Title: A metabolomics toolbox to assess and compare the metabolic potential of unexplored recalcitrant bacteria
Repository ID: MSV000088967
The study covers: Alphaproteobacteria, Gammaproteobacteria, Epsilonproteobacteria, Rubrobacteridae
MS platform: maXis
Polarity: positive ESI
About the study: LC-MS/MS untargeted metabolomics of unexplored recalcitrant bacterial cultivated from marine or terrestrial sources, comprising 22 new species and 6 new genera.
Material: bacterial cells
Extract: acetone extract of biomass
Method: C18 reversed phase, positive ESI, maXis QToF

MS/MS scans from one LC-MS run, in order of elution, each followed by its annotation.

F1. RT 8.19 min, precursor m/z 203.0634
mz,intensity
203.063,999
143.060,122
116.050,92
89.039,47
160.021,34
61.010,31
Ion C11H11N2S+, likely [M+H]+ of C11H10N2S; structure open. Estimated probability 0.94.
Peak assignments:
- 61.010 = C2H5S+ (C9H6N2 lost)
- 89.039 = C7H5+ (C4H6N2S lost)
- 116.050 = C8H6N+ (C3H5NS lost)
- 143.060 = C9H7N2+ (C2H4S lost)
- 160.021 = C9H6NS+ (C2H5N lost)
- 203.063 = precursor
Candidates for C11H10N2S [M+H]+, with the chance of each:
- 2-(1H-indol-3-yl)-4,5-dihydro-1,3-thiazole, c1ccc2c(C3=NCCS3)c[nH]c2c1 (in silico): 0.13
- 2-(1H-indol-2-yl)-4,5-dihydro-1,3-thiazole, c1ccc2[nH]c(C3=NCCS3)cc2c1: 0.05
- other: 0.82

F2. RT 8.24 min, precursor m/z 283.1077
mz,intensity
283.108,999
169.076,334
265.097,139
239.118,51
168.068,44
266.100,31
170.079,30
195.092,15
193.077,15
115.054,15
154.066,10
Ion C16H15N2O3+, likely [M+H]+ of C16H14N2O3; structure open. Estimated probability 0.85.
Peak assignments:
- 115.054 = C9H7+ (C7H8N2O3 lost)
- 168.068 = C11H8N2+•
- 169.076 = C11H9N2+ (C5H6O3 lost)
- 193.077 = C13H9N2+ (C3H6O3 lost)
- 195.092 = C13H11N2+ (C3H4O3 lost)
- 239.118 = C15H15N2O+ (CO2 lost)
- 265.097 = C16H13N2O2+ (H2O lost)
- 283.108 = precursor

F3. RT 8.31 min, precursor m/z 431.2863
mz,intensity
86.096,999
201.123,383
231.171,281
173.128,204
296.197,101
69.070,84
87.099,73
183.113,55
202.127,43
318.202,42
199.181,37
Ion C20H39N4O6+, likely [M+H]+ of C20H38N4O6; structure open. Estimated probability 0.96.
Peak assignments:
- 69.070 = C5H9+
- 86.096 = C5H12N+
- 173.128 = C8H17N2O2+
- 183.113 = C9H15N2O2+
- 201.123 = C9H17N2O3+
- 231.171 = C11H23N2O3+
- 296.197 = C15H26N3O3+ (C5H13NO3 lost)
- 318.202 = C14H28N3O5+ (C6H11NO lost)

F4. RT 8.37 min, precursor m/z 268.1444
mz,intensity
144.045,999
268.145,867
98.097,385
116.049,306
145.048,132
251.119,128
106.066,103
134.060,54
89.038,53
Ion C16H18N3O+, likely [M+H]+ of C16H17N3O; structure open. Estimated probability 0.93.
Peak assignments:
- 89.038 = C7H5+ (C9H13N3O lost)
- 98.097 = C6H12N+ (C10H6N2O lost)
- 106.066 = C7H8N+ (C9H10N2O lost)
- 116.049 = C8H6N+ (C8H12N2O lost)
- 134.060 = C8H8NO+ (C8H10N2 lost)
- 144.045 = C9H6NO+ (C7H12N2 lost)
- 251.119 = C16H15N2O+ (NH3 lost)
- 268.145 = precursor
Candidates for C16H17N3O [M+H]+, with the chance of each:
- N#CC1(NC(=O)c2c[nH]c3ccccc23)CCCCC1 (in silico): 0.19
- N-(1-cyanocyclohexyl)-1H-indole-2-carboxamide, N#CC1(NC(=O)c2cc3ccccc3[nH]2)CCCCC1: 0.06
- other: 0.75

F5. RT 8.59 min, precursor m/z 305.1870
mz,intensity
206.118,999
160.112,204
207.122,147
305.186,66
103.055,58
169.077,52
Ion C17H25N2O3+, likely [M+H]+ of C17H24N2O3; structure open. Estimated probability 1.00.
Peak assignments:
- 103.055 = C8H7+
- 160.112 = C11H14N+ (C6H11NO3 lost)
- 206.118 = C12H16NO2+ (C5H9NO lost)
- 305.186 = precursor
